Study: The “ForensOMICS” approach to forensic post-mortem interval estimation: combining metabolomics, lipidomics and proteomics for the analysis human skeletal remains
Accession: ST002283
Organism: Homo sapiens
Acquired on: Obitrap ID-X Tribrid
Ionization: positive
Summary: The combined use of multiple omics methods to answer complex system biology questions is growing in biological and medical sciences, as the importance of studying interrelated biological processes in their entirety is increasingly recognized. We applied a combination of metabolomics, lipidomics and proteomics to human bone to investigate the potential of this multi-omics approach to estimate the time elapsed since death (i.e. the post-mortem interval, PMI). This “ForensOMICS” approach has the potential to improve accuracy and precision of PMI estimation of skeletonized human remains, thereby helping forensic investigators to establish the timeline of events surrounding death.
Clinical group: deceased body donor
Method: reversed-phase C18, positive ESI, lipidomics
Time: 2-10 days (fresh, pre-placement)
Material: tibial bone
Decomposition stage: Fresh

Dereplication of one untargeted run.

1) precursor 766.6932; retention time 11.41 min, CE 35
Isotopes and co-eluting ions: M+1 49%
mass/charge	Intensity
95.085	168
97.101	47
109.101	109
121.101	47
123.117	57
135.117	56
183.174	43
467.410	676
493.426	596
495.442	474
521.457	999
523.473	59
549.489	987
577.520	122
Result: Lipid: TG 44:1 (C47H88O6, [M+NH4]+).
Annotated peaks: 95.085 C7H11+ | 97.101 C7H13+ | 109.101 C8H13+ | 121.101 C9H13+ | 123.117 C9H15+ | 135.117 C10H15+ | 183.174 C12H23O+ | 467.410 C29H55O4+ | 493.426 C31H57O4+ | 495.442 C31H59O4+ | 521.457 C33H61O4+ | 523.473 C33H63O4+ | 549.489 C35H65O4+ | 577.520 C37H69O4+

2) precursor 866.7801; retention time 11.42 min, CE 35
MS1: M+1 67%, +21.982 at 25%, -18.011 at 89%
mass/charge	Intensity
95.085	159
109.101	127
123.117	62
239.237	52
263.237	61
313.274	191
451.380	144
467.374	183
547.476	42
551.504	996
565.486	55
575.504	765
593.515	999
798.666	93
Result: Tentative composition C53H104NO7+.
Annotated peaks: 95.085 C7H11+ | 109.101 C8H13+ | 123.117 C9H15+ | 239.237 C16H31O+ | 263.237 C18H31O+ | 313.274 C19H37O3+ | 451.380 C28H51O4+ | 467.374 C28H51O5+ | 551.504 C35H67O4+ | 593.515 C37H69O5+

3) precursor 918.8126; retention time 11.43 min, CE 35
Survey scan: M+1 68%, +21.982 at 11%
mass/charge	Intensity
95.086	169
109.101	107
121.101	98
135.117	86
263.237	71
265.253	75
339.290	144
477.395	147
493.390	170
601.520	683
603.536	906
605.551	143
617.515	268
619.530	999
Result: Likely formula C57H104O7 ([M+NH4]+, ion C57H108NO7+). Likely class: Glycerolipids.
Annotated peaks: 95.086 C7H11+ | 109.101 C8H13+ | 121.101 C9H13+ | 135.117 C10H15+ | 263.237 C18H31O+ | 265.253 C18H33O+ | 339.290 C21H39O3+ | 477.395 C30H53O4+ | 493.390 C30H53O5+ | 601.520 C39H69O4+ | 603.536 C39H71O4+ | 605.551 C39H73O4+ | 617.515 C39H69O5+ | 619.530 C39H71O5+

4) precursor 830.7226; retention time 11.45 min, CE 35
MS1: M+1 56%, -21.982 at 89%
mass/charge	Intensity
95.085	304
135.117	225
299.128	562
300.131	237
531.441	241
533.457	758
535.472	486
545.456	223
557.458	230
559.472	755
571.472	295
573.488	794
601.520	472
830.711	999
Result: [M+NH4]+ of TG 49:4, C52H92O6 (rule-based lipid annotation).
Annotated peaks: 95.085 C7H11+ | 135.117 C10H15+ | 299.128 C18H19O4+ | 531.441 C34H59O4+ | 533.457 C34H61O4+ | 535.472 C34H63O4+ | 545.456 C35H61O4+ | 559.472 C36H63O4+ | 571.472 C37H63O4+ | 573.488 C37H65O4+ | 601.520 C39H69O4+

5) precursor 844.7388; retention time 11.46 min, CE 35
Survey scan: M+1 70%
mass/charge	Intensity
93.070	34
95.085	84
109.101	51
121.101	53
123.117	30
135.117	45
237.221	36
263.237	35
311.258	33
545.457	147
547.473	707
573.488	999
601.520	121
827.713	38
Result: [M+NH4]+ of TG 50:4, C53H94O6 (rule-based lipid annotation).
Annotated peaks: 95.085 C7H11+ | 109.101 C8H13+ | 121.101 C9H13+ | 135.117 C10H15+ | 545.457 C35H61O4+ | 547.473 C35H63O4+ | 573.488 C37H65O4+ | 601.520 C39H69O4+

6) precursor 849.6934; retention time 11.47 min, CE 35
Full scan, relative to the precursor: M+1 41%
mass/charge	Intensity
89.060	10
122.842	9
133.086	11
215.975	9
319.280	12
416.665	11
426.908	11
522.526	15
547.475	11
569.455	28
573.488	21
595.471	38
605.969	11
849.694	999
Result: Tentative composition C53H94NaO6+.
Annotated peaks: 573.488 C37H65O4+ | 849.694 C53H94NaO6+ (precursor)

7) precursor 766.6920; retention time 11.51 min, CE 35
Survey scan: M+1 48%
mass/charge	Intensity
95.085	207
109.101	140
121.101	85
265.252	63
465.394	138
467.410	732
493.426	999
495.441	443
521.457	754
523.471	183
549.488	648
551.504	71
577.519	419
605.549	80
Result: Level 3: TG 44:1 | C47H88O6 | [M+NH4]+.
Annotated peaks: 95.085 C7H11+ | 109.101 C8H13+ | 121.101 C9H13+ | 265.252 C18H33O+ | 465.394 C29H53O4+ | 467.410 C29H55O4+ | 493.426 C31H57O4+ | 495.441 C31H59O4+ | 521.457 C33H61O4+ | 523.471 C33H63O4+ | 549.488 C35H65O4+ | 551.504 C35H67O4+ | 577.519 C37H69O4+ | 605.549 C39H73O4+

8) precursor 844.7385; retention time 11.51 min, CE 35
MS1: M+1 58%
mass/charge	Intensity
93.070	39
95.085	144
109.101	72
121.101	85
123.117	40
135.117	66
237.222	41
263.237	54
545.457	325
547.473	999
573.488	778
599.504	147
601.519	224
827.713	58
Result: Level 3: TG 50:4 | C53H94O6 | [M+NH4]+.
Annotated peaks: 95.085 C7H11+ | 109.101 C8H13+ | 121.101 C9H13+ | 135.117 C10H15+ | 237.222 C16H29O+ | 263.237 C18H31O+ | 545.457 C35H61O4+ | 547.473 C35H63O4+ | 573.488 C37H65O4+ | 599.504 C39H67O4+ | 601.519 C39H69O4+ | 827.713 C53H95O6+ (NH3 lost)

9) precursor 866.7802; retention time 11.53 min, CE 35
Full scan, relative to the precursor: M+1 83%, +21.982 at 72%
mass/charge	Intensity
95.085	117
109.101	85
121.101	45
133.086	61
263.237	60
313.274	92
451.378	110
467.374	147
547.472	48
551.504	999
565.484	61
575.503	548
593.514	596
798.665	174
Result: Tentative composition C53H104NO7+.
Annotated peaks: 95.085 C7H11+ | 109.101 C8H13+ | 121.101 C9H13+ | 263.237 C18H31O+ | 313.274 C19H37O3+ | 451.378 C28H51O4+ | 467.374 C28H51O5+ | 551.504 C35H67O4+ | 565.484 C35H65O5+ | 593.514 C37H69O5+

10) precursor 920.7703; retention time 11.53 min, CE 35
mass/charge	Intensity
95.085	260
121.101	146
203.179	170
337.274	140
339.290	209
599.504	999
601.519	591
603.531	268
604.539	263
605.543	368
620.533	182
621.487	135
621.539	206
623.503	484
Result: Likely formula C59H98O6 ([M+NH4]+, ion C59H102NO6+). Likely class: Glycerolipids.
Annotated peaks: 95.085 C7H11+ | 121.101 C9H13+ | 203.179 C15H23+ | 337.274 C21H37O3+ | 339.290 C21H39O3+ | 599.504 C39H67O4+ | 601.519 C39H69O4+ | 621.487 C41H65O4+ | 623.503 C41H67O4+

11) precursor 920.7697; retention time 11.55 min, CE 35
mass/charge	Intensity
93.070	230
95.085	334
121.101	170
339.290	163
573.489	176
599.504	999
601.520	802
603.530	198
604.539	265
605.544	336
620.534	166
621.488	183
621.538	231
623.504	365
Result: Likely formula C59H98O6 ([M+NH4]+, ion C59H102NO6+). Likely class: Glycerolipids.
Annotated peaks: 93.070 C7H9+ | 95.085 C7H11+ | 121.101 C9H13+ | 339.290 C21H39O3+ | 573.489 C37H65O4+ | 599.504 C39H67O4+ | 601.520 C39H69O4+ | 621.488 C41H65O4+ | 623.504 C41H67O4+

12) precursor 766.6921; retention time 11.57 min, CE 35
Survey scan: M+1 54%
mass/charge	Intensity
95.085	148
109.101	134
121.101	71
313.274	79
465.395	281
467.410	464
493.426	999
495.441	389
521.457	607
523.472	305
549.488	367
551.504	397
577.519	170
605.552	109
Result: triacylglycerol; TG 44:1; C47H88O6; [M+NH4]+.
Annotated peaks: 95.085 C7H11+ | 109.101 C8H13+ | 121.101 C9H13+ | 313.274 C19H37O3+ | 465.395 C29H53O4+ | 467.410 C29H55O4+ | 493.426 C31H57O4+ | 495.441 C31H59O4+ | 521.457 C33H61O4+ | 523.472 C33H63O4+ | 549.488 C35H65O4+ | 551.504 C35H67O4+ | 577.519 C37H69O4+ | 605.552 C39H73O4+

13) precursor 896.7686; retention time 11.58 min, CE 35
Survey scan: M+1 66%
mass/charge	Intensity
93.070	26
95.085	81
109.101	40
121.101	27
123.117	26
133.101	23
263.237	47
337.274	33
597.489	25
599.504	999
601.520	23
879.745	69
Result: Lipid: TG 54:6 (C57H98O6, [M+NH4]+). Sum composition; the individual chains are not resolved.
Annotated peaks: 95.085 C7H11+ | 263.237 C18H31O+ | 599.504 C39H67O4+ | 879.745 C57H99O6+ (NH3 lost)

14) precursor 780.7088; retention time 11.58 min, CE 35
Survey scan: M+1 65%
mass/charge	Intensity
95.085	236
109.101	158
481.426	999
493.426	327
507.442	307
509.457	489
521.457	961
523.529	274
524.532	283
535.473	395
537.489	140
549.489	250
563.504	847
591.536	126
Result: [M+NH4]+ of TG 45:1, C48H90O6 (rule-based lipid annotation).
Annotated peaks: 95.085 C7H11+ | 109.101 C8H13+ | 481.426 C30H57O4+ | 493.426 C31H57O4+ | 507.442 C32H59O4+ | 509.457 C32H61O4+ | 521.457 C33H61O4+ | 535.473 C34H63O4+ | 537.489 C34H65O4+ | 549.489 C35H65O4+ | 563.504 C36H67O4+ | 591.536 C38H71O4+

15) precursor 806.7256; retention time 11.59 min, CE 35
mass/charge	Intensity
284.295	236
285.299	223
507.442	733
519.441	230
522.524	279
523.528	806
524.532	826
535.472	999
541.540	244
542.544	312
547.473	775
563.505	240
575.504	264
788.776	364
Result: The ion is C50H96NO6+. Likely class: Glycerolipids.
Annotated peaks: 284.295 C18H38NO+ | 507.442 C32H59O4+ | 519.441 C33H59O4+ | 522.524 C34H68NO2+ | 524.532 C38H68+• | 535.472 C34H63O4+ | 542.544 C38H70O+• | 547.473 C35H63O4+ | 563.505 C36H67O4+ | 575.504 C37H67O4+

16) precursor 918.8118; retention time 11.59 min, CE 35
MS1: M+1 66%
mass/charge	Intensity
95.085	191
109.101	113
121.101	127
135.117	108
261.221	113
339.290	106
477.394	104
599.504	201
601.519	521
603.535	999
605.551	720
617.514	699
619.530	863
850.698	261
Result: Likely formula C57H104O7 ([M+NH4]+, ion C57H108NO7+). Likely class: Glycerolipids.
Annotated peaks: 95.085 C7H11+ | 109.101 C8H13+ | 121.101 C9H13+ | 135.117 C10H15+ | 261.221 C18H29O+ | 339.290 C21H39O3+ | 477.394 C30H53O4+ | 601.519 C39H69O4+ | 603.535 C39H71O4+ | 605.551 C39H73O4+ | 617.514 C39H69O5+ | 619.530 C39H71O5+

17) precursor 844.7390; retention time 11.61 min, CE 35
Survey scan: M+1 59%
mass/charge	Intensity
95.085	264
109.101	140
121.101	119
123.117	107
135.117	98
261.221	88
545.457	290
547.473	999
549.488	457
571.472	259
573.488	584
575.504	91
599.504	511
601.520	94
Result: [M+NH4]+ of TG 50:4, C53H94O6 (rule-based lipid annotation). Only the total of carbons and double bonds is known.
Annotated peaks: 95.085 C7H11+ | 109.101 C8H13+ | 121.101 C9H13+ | 123.117 C9H15+ | 135.117 C10H15+ | 261.221 C18H29O+ | 545.457 C35H61O4+ | 547.473 C35H63O4+ | 549.488 C35H65O4+ | 571.472 C37H63O4+ | 573.488 C37H65O4+ | 575.504 C37H67O4+ | 599.504 C39H67O4+ | 601.520 C39H69O4+

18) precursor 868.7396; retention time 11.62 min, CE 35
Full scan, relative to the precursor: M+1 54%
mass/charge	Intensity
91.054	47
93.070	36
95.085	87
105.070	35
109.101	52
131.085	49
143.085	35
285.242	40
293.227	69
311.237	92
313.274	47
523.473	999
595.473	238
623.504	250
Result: triacylglycerol; TG 52:6; C55H94O6; [M+NH4]+.
Annotated peaks: 91.054 C7H7+ | 95.085 C7H11+ | 109.101 C8H13+ | 131.085 C10H11+ | 293.227 C22H29+ | 311.237 C22H31O+ | 313.274 C19H37O3+ | 523.473 C33H63O4+ | 595.473 C39H63O4+ | 623.504 C41H67O4+

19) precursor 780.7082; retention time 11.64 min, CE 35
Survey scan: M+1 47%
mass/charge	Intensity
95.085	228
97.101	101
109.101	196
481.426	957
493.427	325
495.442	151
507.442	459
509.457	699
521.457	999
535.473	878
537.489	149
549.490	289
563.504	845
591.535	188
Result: Level 3: TG 45:1 | C48H90O6 | [M+NH4]+.
Annotated peaks: 95.085 C7H11+ | 97.101 C7H13+ | 109.101 C8H13+ | 481.426 C30H57O4+ | 495.442 C31H59O4+ | 507.442 C32H59O4+ | 509.457 C32H61O4+ | 521.457 C33H61O4+ | 535.473 C34H63O4+ | 537.489 C34H65O4+ | 563.504 C36H67O4+ | 591.535 C38H71O4+

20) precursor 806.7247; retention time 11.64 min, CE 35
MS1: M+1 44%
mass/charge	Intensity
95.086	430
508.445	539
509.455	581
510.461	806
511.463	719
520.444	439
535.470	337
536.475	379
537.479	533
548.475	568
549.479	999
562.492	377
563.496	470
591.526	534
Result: [M+NH4]+ of TG 47:2, C50H92O6 (rule-based lipid annotation). Only the total of carbons and double bonds is known.
Annotated peaks: 95.086 C7H11+ | 509.455 C32H61O4+ | 535.470 C34H63O4+
